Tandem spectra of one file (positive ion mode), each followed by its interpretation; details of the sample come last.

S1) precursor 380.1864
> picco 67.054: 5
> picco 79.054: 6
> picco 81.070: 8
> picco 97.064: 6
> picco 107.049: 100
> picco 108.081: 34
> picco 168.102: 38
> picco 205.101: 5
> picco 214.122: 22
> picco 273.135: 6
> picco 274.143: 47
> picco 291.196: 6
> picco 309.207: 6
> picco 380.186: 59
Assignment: The ion is best explained as C23H26NO4+. RT 4.5 min.

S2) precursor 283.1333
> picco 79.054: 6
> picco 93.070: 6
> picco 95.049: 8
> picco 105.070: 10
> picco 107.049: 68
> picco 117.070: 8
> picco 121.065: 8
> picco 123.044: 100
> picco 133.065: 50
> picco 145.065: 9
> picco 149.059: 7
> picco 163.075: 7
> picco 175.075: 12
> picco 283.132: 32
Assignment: Composition C18H19O3+; not identified further. RT 4.5 min.

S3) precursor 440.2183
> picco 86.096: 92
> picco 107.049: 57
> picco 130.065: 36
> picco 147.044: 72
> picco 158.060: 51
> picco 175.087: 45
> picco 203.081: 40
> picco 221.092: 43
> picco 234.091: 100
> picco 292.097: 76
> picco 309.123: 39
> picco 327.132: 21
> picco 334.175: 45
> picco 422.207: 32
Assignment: Best formula C24H29N3O5 as [M+H]+; not identified further. RT 4.5 min.

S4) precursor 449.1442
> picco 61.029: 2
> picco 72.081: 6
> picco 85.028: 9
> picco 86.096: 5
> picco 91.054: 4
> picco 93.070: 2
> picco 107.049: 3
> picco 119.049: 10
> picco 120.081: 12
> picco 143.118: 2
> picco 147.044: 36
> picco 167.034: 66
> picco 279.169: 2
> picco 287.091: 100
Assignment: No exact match. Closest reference: naringenin-7-O-glucoside, O=C1CC(c2ccc(O)cc2)Oc2cc(OC3OC(CO)C(O)C(O)C3O)cc(O)c21 ([M+H]+ 435.1286), shifted by +14.0157 (+CH2). Likely C22H24O10, observed as [M+H]+. Suggests one more CH2 (methylated form or homolog). The link is tentative. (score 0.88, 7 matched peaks). RT 4.6 min.

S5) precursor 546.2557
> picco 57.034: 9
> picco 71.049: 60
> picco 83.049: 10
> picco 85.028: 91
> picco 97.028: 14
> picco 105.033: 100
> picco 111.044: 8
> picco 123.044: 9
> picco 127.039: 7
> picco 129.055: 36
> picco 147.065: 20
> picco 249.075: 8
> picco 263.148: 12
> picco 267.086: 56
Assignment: Likely formula C25H36O12 ([M+NH4]+, ion C25H40NO12+). RT 4.7 min.

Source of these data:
Source: Mus musculus
Instrument: Q Exactive
Data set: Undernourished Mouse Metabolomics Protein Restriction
